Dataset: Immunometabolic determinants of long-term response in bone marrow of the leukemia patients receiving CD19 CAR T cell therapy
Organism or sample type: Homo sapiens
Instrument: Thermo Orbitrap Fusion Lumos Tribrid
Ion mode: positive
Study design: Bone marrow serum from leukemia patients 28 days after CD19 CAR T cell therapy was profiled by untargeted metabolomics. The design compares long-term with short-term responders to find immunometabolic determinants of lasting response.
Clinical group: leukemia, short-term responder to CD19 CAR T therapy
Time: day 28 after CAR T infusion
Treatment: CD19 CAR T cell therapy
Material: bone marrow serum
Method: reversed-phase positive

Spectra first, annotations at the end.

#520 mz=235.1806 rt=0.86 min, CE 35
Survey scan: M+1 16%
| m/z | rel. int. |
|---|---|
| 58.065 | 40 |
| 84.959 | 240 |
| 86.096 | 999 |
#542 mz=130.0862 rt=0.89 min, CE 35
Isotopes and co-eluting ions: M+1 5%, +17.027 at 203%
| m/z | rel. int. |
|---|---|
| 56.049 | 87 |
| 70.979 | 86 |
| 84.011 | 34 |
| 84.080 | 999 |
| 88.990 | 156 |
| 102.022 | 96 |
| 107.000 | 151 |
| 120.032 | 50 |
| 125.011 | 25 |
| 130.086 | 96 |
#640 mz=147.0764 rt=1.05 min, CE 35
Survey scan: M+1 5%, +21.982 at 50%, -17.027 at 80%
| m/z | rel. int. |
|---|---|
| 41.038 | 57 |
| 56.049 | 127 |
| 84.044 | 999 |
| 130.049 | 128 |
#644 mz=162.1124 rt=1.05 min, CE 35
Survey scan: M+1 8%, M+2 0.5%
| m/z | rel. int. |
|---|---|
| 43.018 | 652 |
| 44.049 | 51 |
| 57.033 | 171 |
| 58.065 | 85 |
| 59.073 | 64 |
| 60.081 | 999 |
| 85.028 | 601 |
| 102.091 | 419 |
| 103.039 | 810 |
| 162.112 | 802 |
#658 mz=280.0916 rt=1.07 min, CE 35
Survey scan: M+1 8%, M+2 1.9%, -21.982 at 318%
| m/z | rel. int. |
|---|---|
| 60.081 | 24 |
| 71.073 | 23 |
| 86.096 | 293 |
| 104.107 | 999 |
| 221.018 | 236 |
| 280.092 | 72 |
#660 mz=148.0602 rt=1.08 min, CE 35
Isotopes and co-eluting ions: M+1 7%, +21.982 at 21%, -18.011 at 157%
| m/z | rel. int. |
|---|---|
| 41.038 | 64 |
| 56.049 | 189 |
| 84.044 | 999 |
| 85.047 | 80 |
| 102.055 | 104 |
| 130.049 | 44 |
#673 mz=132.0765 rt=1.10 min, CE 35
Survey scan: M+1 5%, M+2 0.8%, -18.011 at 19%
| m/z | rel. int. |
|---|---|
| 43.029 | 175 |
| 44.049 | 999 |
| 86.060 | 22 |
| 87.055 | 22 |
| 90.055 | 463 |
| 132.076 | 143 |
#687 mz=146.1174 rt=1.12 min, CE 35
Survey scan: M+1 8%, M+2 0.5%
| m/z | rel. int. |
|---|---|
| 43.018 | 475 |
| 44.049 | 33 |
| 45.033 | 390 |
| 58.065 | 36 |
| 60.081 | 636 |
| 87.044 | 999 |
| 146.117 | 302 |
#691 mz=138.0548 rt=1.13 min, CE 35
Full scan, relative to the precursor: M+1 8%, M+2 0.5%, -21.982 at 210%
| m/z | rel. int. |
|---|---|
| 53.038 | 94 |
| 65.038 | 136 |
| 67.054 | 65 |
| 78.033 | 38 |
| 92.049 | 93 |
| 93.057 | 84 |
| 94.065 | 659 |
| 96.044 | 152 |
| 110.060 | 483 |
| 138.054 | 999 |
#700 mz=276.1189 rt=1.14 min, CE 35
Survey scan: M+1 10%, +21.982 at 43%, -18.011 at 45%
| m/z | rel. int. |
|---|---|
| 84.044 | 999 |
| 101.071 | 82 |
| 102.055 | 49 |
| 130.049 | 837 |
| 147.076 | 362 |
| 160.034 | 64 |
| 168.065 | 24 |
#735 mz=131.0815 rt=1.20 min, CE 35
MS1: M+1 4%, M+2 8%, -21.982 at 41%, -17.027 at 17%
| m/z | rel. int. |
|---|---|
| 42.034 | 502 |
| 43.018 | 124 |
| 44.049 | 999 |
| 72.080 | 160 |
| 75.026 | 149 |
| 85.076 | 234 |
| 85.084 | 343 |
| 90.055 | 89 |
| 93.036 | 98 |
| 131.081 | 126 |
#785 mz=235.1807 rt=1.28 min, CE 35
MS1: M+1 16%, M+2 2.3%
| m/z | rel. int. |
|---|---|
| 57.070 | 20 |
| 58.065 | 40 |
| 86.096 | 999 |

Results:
520 (235.1806): C14H23N2O+; most likely C14H22N2O as [M+H]+. No structure assigned.
542 (130.0862): C6H12NO2+; most likely C6H11NO2 as [M+H]+. No structure assigned.
Chance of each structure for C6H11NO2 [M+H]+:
- Pipecolic acid, O=C(O)C1CCCCN1 (0.12)
- cycloleucine, NC1(C(=O)O)CCCC1 (0.05)
- 2-iminohexanoic acid, CCCCC(=N)C(=O)O (0.03)
- none of these (0.80)
640 (147.0764): Fragment formulas: 130.049 C5H8NO3+, 84.044 C4H6NO+, 56.049 C3H6N+. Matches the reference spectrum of Glutamine. Formula C5H10N2O3, ion [M+H]+, structure N=C(O)CCC(N)C(=O)O.
644 (162.1124): Ion formula C7H16NO3+; adduct and structure open.
658 (280.0916): Fragment formulas: 221.018 C5H11NaO6P+, 104.107 C5H14NO+, 86.096 C5H12N+. Level 2: Glycero-3-phosphocholine | C8H20NO6P | [M+Na]+ | C(O)(CO)COP(=O)([O-])OCC[N+](C)(C)C
660 (148.0602): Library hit: glutamic acid; C5H9NO4; [M+H]+; NC(CCC(=O)O)C(=O)O.
673 (132.0765): Level 2: Creatine | C4H9N3O2 | [M+H]+ | CN(CC(=O)O)C(=N)N
687 (146.1174): C7H16NO2+; most likely C7H16NO2 as [M]+. No structure assigned.
Chance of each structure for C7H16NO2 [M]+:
- Deoxycarnitine, C[N+](C)(C)CCCC(=O)O (0.31)
- Acetylcholine, CC(=O)OCC[N+](C)(C)C (0.10)
- none of these (0.59)
691 (138.0548): Ion formula C7H8NO2+; adduct and structure open.
700 (276.1189): Ion formula C10H18N3O6+; adduct and structure open.
735 (131.0815): Fragments: 90.055 C3H8NO2+, 85.076 C4H9N2+, 72.080 C4H10N+, 44.049 C2H6N+, 43.018 C2H3O+, 42.034 C2H4N+. C5H11N2O2+; most likely C5H10N2O2 as [M+H]+. No structure assigned. Class: Carboxylic acids and derivatives.
Chance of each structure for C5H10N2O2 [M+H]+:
- 2-(1-aminoethenylamino)propanoic acid, C=C(N)NC(C)C(=O)O (0.21)
- none of these (0.79)
785 (235.1807): C14H23N2O+; most likely C14H22N2O as [M+H]+. No structure assigned.
